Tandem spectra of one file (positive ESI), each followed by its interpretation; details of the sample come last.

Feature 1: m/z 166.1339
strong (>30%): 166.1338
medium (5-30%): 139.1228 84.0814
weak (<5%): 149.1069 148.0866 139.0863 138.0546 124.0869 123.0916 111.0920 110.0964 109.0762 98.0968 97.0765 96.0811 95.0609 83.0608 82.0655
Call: The ion is C9H16N3+. Estimated probability 0.94. It comes off at 29 s.
Fragment ions: 82.0655 = C5H8N+ (loss of C4H8N2); 83.0608 = C4H7N2+ (loss of C5H9N); 84.0814 = C5H10N+ (loss of C4H6N2); 95.0609 = C5H7N2+ (loss of C4H9N); 96.0811 = C6H10N+ (loss of C3H6N2); 97.0765 = C5H9N2+ (loss of C4H7N); 98.0968 = C6H12N+ (loss of C3H4N2); 109.0762 = C6H9N2+ (loss of C3H7N); 110.0964 = C7H12N+ (loss of C2H4N2); 111.0920 = C6H11N2+ (loss of C3H5N); 123.0916 = C7H11N2+ (loss of C2H5N); 124.0869 = C6H10N3+ (loss of C3H6); 139.1228 = C8H15N2+ (loss of HCN); 149.1069 = C9H13N2+ (loss of NH3); 166.1338 = C9H16N3+ precursor

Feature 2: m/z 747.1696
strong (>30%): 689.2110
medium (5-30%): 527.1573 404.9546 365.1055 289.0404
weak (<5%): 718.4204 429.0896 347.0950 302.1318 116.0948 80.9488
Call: Unassigned. It comes off at 41 s.

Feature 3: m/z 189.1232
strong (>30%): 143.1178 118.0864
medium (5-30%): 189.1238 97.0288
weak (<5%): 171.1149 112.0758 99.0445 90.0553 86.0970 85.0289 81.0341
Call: Likely formula C8H16N2O3 ([M+H]+, ion C8H17N2O3+). Likely class: Carboxylic acids and derivatives. Estimated probability 0.96. It comes off at 50 s.
Fragment ions: 81.0341 = C5H5O+; 86.0970 = C5H12N+; 97.0288 = C5H5O2+ (loss of C3H12N2O); 99.0445 = C5H7O2+ (loss of C3H10N2O); 118.0864 = C5H12NO2+ (loss of C3H5NO); 143.1178 = C7H15N2O+ (loss of CH2O2); 189.1238 = C8H17N2O3+ precursor
Possible structures for C8H16N2O3 [M+H]+ (probability): Ala-Val, CC(N)C(=O)NC(C(=O)O)C(C)C (0.17); not listed (0.83)

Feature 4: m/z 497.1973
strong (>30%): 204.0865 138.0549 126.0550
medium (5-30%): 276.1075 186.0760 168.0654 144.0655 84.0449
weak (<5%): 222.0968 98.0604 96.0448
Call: Level 2: (NAG)(NAM)-None | C19H32N2O13 | [M+H]+ | CC(=O)NC1C(OC2C(CO)OC(O)C(NC(C)=O)C2OC(C)C(=O)O)OC(CO)C(O)C1O. Class: Organic oxygen compounds > Organooxygen compounds. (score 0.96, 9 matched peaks). It comes off at 55 s.
Fragment ions: 84.0449 = C4H6NO+; 98.0604 = C5H8NO+; 126.0550 = C6H8NO2+; 138.0549 = C7H8NO2+; 144.0655 = C6H10NO3+; 168.0654 = C8H10NO3+; 186.0760 = C8H12NO4+; 204.0865 = C8H14NO5+ HexNAc oxonium; 276.1075 = C11H18NO7+ from *C1C(CO)OC(O)C(NC(C)=O)C1OC(C)C(=O)O

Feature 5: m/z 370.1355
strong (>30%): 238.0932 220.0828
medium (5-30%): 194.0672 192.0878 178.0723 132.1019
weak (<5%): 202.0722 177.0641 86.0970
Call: Likely formula C14H19N5O7 ([M+H]+, ion C14H20N5O7+). Estimated probability 1.00. It comes off at 57 s.
Fragment ions: 86.0970 = C5H12N+; 132.1019 = C6H14NO2+; 178.0723 = C7H8N5O+; 238.0932 = C9H12N5O3+

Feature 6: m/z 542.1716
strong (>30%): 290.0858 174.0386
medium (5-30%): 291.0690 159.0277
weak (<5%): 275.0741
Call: Unknown. It comes off at 58 s.

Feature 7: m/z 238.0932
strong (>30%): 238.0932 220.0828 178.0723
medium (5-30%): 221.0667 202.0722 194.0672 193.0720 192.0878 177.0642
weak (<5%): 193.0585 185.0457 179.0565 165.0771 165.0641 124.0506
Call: [M+H]+ of Biopterin (C9H11N5O3); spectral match. CC(O)C(O)c1cnc2[nH]c(N)nc(=O)c2n1. (Pteridines and derivatives) Possibly an in-source product of scan 5. It comes off at 59 s.
Fragment ions: 124.0506 = C5H6N3O+; 165.0771 = C7H9N4O+ (loss of C2H3NO2); 177.0642 = C7H7N5O+•; 178.0723 = C7H8N5O+ (loss of C2H4O2); 179.0565 = C7H7N4O2+ (loss of C2H5NO); 185.0457 = C9H5N4O+ (loss of 2 H2O + NH3); 192.0878 = C8H10N5O+ (loss of CH2O2); 193.0720 = C8H9N4O2+ (loss of CH3NO); 194.0672 = C7H8N5O2+ (loss of C2H4O); 202.0722 = C9H8N5O+ (loss of 2 H2O); 220.0828 = C9H10N5O2+ (loss of H2O); 221.0667 = C9H9N4O3+ (loss of NH3); 238.0932 = C9H12N5O3+ precursor

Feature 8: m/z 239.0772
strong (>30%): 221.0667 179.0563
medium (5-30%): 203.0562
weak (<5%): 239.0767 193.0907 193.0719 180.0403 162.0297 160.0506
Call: The ion is C9H11N4O4+. Estimated probability 1.00. It comes off at 59 s.
Fragment ions: 179.0563 = C7H7N4O2+ (loss of C2H4O2); 203.0562 = C9H7N4O2+ (loss of 2 H2O); 221.0667 = C9H9N4O3+ (loss of H2O); 239.0767 = C9H11N4O4+ precursor

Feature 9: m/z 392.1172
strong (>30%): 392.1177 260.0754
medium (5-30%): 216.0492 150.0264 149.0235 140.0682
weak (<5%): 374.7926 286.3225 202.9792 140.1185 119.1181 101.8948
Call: Likely formula C14H19N5O7 ([M+Na]+, ion C14H19N5NaO7+). Another ion of the same compound would help confirm this. Estimated probability 0.92. It comes off at 61 s.
Fragment ions: 119.1181 = C5H15N2O+; 140.0682 = C5H11NNaO2+; 140.1185 = C7H14N3+; 149.0235 = C8H5O3+; 216.0492 = C7H7N5NaO2+; 260.0754 = C9H11N5NaO3+; 392.1177 = C14H19N5NaO7+ precursor

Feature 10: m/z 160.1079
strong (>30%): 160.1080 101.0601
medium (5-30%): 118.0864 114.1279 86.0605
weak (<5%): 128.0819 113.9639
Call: Likely formula C6H13N3O2 ([M+H]+, ion C6H14N3O2+). Likely class: Carboxylic acids and derivatives. Estimated probability 0.98. It comes off at 61 s.
Fragment ions: 86.0605 = C4H8NO+ (loss of C2H6N2O); 101.0601 = C5H9O2+ (loss of CH5N3); 118.0864 = C5H12NO2+ (loss of CH2N2); 128.0819 = C5H10N3O+ (loss of CH4O); 160.1080 = C6H14N3O2+ precursor
Possible structures for C6H13N3O2 [M+H]+ (probability): Guanidinobutyric acid methyl ester, COC(=O)CCCNC(=N)N (0.37); delta-guanidinovaleric acid, N=C(N)NCCCCC(=O)O (0.07); not listed (0.56)

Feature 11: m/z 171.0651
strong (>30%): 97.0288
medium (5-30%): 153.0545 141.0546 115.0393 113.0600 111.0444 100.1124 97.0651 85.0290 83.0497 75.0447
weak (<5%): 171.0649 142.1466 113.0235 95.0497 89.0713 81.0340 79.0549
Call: The ion is C8H11O4+. Estimated probability 0.99. It comes off at 64 s.
Fragment ions: 75.0447 = C3H7O2+ (loss of C5H4O2); 83.0497 = C5H7O+ (loss of C3H4O3); 85.0290 = C4H5O2+ (loss of C4H6O2); 97.0288 = C5H5O2+ (loss of C3H6O2); 97.0651 = C6H9O+ (loss of C2H2O3); 111.0444 = C6H7O2+ (loss of C2H4O2); 113.0600 = C6H9O2+ (loss of C2H2O2); 115.0393 = C5H7O3+ (loss of C3H4O); 141.0546 = C7H9O3+ (loss of CH2O); 153.0545 = C8H9O3+ (loss of H2O); 171.0649 = C8H11O4+ precursor

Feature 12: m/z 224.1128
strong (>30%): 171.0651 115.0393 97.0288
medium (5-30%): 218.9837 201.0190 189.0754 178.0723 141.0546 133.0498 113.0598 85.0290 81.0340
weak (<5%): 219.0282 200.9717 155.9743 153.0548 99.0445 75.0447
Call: Likely formula C8H14O6 ([M+NH4]+, ion C8H18NO6+). Estimated probability 0.97. It comes off at 68 s.
Fragment ions: 75.0447 = C3H7O2+; 81.0340 = C5H5O+; 85.0290 = C4H5O2+; 97.0288 = C5H5O2+; 113.0598 = C6H9O2+; 115.0393 = C5H7O3+; 133.0498 = C5H9O4+ (loss of C3H9NO2); 141.0546 = C7H9O3+ (loss of CH9NO3); 171.0651 = C8H11O4+ (loss of 2 H2O + NH3); 189.0754 = C8H13O5+ (loss of H2O + NH3)

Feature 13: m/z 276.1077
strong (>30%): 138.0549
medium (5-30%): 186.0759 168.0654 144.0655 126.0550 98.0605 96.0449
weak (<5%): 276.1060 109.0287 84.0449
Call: The ion is C11H18NO7+. Likely class: Organooxygen compounds. Estimated probability 1.00. It comes off at 72 s.
Fragment ions: 96.0449 = C5H6NO+; 98.0605 = C5H8NO+; 126.0550 = C6H8NO2+; 138.0549 = C7H8NO2+; 144.0655 = C6H10NO3+; 168.0654 = C8H10NO3+; 186.0759 = C8H12NO4+ (loss of C3H6O3); 276.1060 = C11H18NO7+ precursor

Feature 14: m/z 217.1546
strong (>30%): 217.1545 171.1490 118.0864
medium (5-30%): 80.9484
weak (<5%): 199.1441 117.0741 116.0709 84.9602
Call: Likely formula C10H20N2O3 ([M+H]+, ion C10H21N2O3+). Likely class: Carboxylic acids and derivatives. Estimated probability 0.99. It comes off at 74 s.
Fragment ions: 118.0864 = C5H12NO2+ (loss of C5H9NO); 171.1490 = C9H19N2O+ (loss of CH2O2); 217.1545 = C10H21N2O3+ precursor

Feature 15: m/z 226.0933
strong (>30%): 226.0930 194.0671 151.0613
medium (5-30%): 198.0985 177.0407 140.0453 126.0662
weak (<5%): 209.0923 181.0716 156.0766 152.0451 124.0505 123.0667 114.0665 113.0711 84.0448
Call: Likely formula C8H11N5O3 ([M+H]+, ion C8H12N5O3+). Estimated probability 0.97. It comes off at 74 s.
Fragment ions: 113.0711 = C5H9N2O+; 126.0662 = C5H8N3O+; 140.0453 = C5H6N3O2+ (loss of C3H6N2O); 151.0613 = C6H7N4O+ (loss of C2H5NO2); 177.0407 = C7H5N4O2+ (loss of CH7NO); 181.0716 = C7H9N4O2+ (loss of CH3NO); 194.0671 = C7H8N5O2+ (loss of CH4O); 198.0985 = C7H12N5O2+ (loss of CO); 226.0930 = C8H12N5O3+ precursor

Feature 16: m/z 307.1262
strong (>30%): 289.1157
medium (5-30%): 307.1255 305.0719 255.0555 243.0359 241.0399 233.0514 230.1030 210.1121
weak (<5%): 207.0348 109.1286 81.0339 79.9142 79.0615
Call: Palythene, CC=CNC1=C(OC)C(=NCC(=O)O)CC(O)(CO)C1; C13H20N2O5, [M+Na]+. No standard was run. Likely class: Carboxylic acids and derivatives. Another ion of the same compound would help confirm this. Estimated probability 0.92. It comes off at 75 s.
Fragment ions: 210.1121 = C11H16NO3+ (loss of C2H4NNaO2); 230.1030 = C10H16NO5+ from *C1=C(OC)C(=NCC(=O)O)CC(O)(CO)C1; 289.1157 = C13H18N2NaO4+ (loss of H2O); 307.1255 = C13H20N2NaO5+ precursor

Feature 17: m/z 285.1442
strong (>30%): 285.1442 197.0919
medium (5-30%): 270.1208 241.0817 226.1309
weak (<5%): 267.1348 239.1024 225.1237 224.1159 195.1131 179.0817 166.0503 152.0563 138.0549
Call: [M+H]+, C13H20N2O5, C1(NC=CC)=C(OC)C(=NCC(=O)O)CC(O)(CO)C1, Palythene [level 2] Could also be CCC=NC1=C(OC)C(=NCC(=O)O)CC(O)(CO)C1. Class: Organic acids and derivatives > Carboxylic acids and derivatives. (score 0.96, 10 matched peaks). It comes off at 75 s.
Fragment ions: 138.0549 = C7H8NO2+; 179.0817 = C9H11N2O2+; 195.1131 = C10H15N2O2+ (loss of C3H6O3); 197.0919 = C9H13N2O3+ (loss of C4H8O2); 226.1309 = C11H18N2O3+•; 239.1024 = C11H15N2O4+ (loss of C2H6O); 241.0817 = C10H13N2O5+ (loss of C3H8); 267.1348 = C13H19N2O4+ (loss of H2O); 270.1208 = C12H18N2O5+•; 285.1442 = C13H21N2O5+ precursor

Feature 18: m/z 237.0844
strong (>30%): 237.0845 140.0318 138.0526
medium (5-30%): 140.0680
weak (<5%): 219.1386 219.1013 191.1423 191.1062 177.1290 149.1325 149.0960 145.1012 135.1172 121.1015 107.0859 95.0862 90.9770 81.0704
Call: Likely formula C9H14N2O4 ([M+Na]+, ion C9H14N2NaO4+). Likely class: Carboxylic acids and derivatives. Estimated probability 0.93. It comes off at 75 s.
Fragment ions: 95.0862 = C7H11+; 107.0859 = C8H11+; 121.1015 = C9H13+; 138.0526 = C5H9NNaO2+ (loss of C4H5NO2); 140.0318 = C4H7NNaO3+ (loss of C5H7NO); 140.0680 = C5H11NNaO2+ (loss of C4H3NO2); 237.0845 = C9H14N2NaO4+ precursor
Possible structures for C9H14N2O4 [M+Na]+ (probability): 1-(2-acetamidoacetyl)pyrrolidine-2-carboxylic acid, CC(=O)NCC(=O)N1CCCC1C(=O)O (0.10); CC(NC=O)C(=O)N1CCCC1C(=O)O (in silico) (0.04); not listed (0.86)

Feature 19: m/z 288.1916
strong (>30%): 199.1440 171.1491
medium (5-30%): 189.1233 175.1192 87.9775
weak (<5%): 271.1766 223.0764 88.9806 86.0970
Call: Likely formula C13H25N3O4 ([M+H]+, ion C13H26N3O4+). Estimated probability 0.97. It comes off at 76 s.
Fragment ions: 171.1491 = C9H19N2O+; 189.1233 = C8H17N2O3+ (loss of C5H9NO); 199.1440 = C10H19N2O2+ (loss of C3H7NO2)
Possible structures for C13H25N3O4 [M+H]+ (probability): Val-Val-Ala, CC(NC(=O)C(NC(=O)C(N)C(C)C)C(C)C)C(=O)O (0.18); not listed (0.82)

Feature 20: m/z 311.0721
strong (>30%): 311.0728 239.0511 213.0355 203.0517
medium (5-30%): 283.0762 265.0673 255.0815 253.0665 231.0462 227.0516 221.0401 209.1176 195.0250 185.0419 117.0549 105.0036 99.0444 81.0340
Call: C9H15N2O10+ fits the precursor and fragments; [M+H]+ of C9H14N2O10. Structure not assigned. It comes off at 78 s.
Fragment ions: 81.0340 = C5H5O+; 99.0444 = C5H7O2+; 117.0549 = C5H9O3+; 195.0250 = C4H7N2O7+; 203.0517 = C3H11N2O8+; 213.0355 = C4H9N2O8+ (loss of C5H6O2); 221.0401 = C6H9N2O7+ (loss of C3H6O3); 227.0516 = C5H11N2O8+ (loss of C4H4O2); 231.0462 = C4H11N2O9+ (loss of C5H4O); 239.0511 = C6H11N2O8+ (loss of C3H4O2); 253.0665 = C7H13N2O8+ (loss of C2H2O2); 265.0673 = C8H13N2O8+ (loss of CH2O2); 311.0728 = C9H15N2O10+ precursor

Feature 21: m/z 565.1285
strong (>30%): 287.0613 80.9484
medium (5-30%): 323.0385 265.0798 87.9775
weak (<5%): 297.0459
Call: Not annotated. It comes off at 81 s.

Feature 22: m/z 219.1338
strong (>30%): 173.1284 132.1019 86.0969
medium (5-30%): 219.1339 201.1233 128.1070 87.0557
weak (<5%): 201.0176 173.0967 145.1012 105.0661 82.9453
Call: C9H18N2O4, [M+H]+: Serylleucine or an isomer (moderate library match). C(=O)(O)C(CC(C)C)NC(=O)C(N)CO. (Organic acids and derivatives > Carboxylic acids and derivatives). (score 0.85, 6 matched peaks). It comes off at 81 s.
Fragment ions: 86.0969 = C5H12N+; 87.0557 = C3H7N2O+; 132.1019 = C6H14NO2+ (loss of C3H5NO2); 173.1284 = C8H17N2O2+ (loss of CH2O2); 201.1233 = C9H17N2O3+ (loss of H2O); 219.1339 = C9H19N2O4+ precursor

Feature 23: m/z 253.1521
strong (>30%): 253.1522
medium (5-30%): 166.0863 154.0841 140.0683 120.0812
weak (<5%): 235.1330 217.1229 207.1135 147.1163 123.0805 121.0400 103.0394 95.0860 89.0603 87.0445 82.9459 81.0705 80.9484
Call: Likely formula C11H22N2O3 ([M+Na]+, ion C11H22N2NaO3+). Likely class: Carboxylic acids and derivatives. Estimated probability 0.90. It comes off at 139 s.
Fragment ions: 81.0705 = C6H9+; 87.0445 = C4H7O2+; 95.0860 = C7H11+; 103.0394 = C4H7O3+; 120.0812 = C8H10N+; 123.0805 = C8H11O+; 140.0683 = C5H11NNaO2+; 154.0841 = C6H13NNaO2+ (loss of C5H9NO); 166.0863 = C9H12NO2+ (loss of C2H10NNaO); 253.1522 = C11H22N2NaO3+ precursor

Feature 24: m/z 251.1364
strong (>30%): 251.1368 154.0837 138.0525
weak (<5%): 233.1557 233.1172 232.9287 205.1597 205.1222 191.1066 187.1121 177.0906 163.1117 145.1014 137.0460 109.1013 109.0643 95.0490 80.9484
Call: Likely formula C11H20N2O3 ([M+Na]+, ion C11H20N2NaO3+). Likely class: Carboxylic acids and derivatives. Estimated probability 0.98. It comes off at 146 s.
Fragment ions: 109.0643 = C7H9O+; 109.1013 = C8H13+; 138.0525 = C5H9NNaO2+; 154.0837 = C6H13NNaO2+ (loss of C5H7NO); 163.1117 = C11H15O+ (loss of H5N2NaO2); 177.0906 = C11H13O2+ (loss of H7N2NaO); 251.1368 = C11H20N2NaO3+ precursor

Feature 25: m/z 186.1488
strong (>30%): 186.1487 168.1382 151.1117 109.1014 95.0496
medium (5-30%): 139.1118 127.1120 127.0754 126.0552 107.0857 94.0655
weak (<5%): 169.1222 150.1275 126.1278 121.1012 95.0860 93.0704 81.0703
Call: The ion is C10H20NO2+. Estimated probability 1.00. It comes off at 154 s.
Fragment ions: 94.0655 = C6H8N+ (loss of C4H12O2); 95.0496 = C6H7O+ (loss of C4H13NO); 107.0857 = C8H11+ (loss of C2H9NO2); 109.1014 = C8H13+ (loss of C2H7NO2); 127.0754 = C7H11O2+ (loss of C3H9N); 127.1120 = C8H15O+ (loss of C2H5NO); 139.1118 = C9H15O+ (loss of CH5NO); 151.1117 = C10H15O+ (loss of H2O + NH3); 168.1382 = C10H18NO+ (loss of H2O); 186.1487 = C10H20NO2+ precursor

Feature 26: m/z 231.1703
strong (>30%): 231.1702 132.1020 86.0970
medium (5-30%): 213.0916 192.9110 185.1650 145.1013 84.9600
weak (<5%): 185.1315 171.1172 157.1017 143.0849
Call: Likely formula C11H22N2O3 ([M+H]+, ion C11H23N2O3+). Likely class: Carboxylic acids and derivatives. Estimated probability 0.98. It comes off at 164 s.
Fragment ions: 86.0970 = C5H12N+; 132.1020 = C6H14NO2+ (loss of C5H9NO); 185.1650 = C10H21N2O+ (loss of CH2O2); 231.1702 = C11H23N2O3+ precursor
Possible structures for C11H22N2O3 [M+H]+ (probability): Valylleucine, CC(C)CC(NC(=O)C(N)C(C)C)C(=O)O (0.06); ValylIsoleucine, CCC(C)C(NC(=O)C(N)C(C)C)C(=O)O (0.06); not listed (0.88)

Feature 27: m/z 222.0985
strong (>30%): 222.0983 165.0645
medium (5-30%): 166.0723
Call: Likely formula C9H11N5O2 ([M+H]+, ion C9H12N5O2+). Likely class: Pteridines and derivatives. Estimated probability 0.99. It comes off at 168 s.
Fragment ions: 165.0645 = C6H7N5O+•; 166.0723 = C6H8N5O+ (loss of C3H4O); 222.0983 = C9H12N5O2+ precursor
Possible structures (probability): Isosepiapterin, CCC(=O)C1=Nc2c([nH]c(N)nc2=O)NC1 as [M+H]+ (0.30); Dihydrobiopterin, CC(O)C(O)C1=Nc2c([nH]c(N)nc2=O)NC1 as [M+H-H2O]+ (0.04); not listed (0.66)

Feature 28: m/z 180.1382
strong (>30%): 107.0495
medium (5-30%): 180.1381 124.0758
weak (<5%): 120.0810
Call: The ion is C11H18NO+. Estimated probability 1.00. It comes off at 178 s.
Fragment ions: 107.0495 = C7H7O+ (loss of C4H11N); 124.0758 = C7H10NO+ (loss of C4H8); 180.1381 = C11H18NO+ precursor

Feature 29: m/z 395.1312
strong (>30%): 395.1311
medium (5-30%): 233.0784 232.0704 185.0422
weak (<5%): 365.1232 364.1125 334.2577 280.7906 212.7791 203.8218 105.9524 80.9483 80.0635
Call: C17H24O9, seen as [M+Na]+. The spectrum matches Syringin, c1(C=CCO)cc(OC)c(OC2OC(CO)C(O)C(O)C2O)c(OC)c1 (MSI level 2). Regioisomers cannot be ruled out by MS2. Compound class: Organic oxygen compounds / Organooxygen compounds. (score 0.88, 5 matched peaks). It comes off at 185 s.
Fragment ions: 185.0422 = C6H10NaO5+; 232.0704 = C11H13NaO4+•; 233.0784 = C11H14NaO4+; 364.1125 = C16H21NaO8+•; 395.1311 = C17H24NaO9+ precursor

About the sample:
Source given for the study: environmental samples
Acquired on: Q Exactive
Preparation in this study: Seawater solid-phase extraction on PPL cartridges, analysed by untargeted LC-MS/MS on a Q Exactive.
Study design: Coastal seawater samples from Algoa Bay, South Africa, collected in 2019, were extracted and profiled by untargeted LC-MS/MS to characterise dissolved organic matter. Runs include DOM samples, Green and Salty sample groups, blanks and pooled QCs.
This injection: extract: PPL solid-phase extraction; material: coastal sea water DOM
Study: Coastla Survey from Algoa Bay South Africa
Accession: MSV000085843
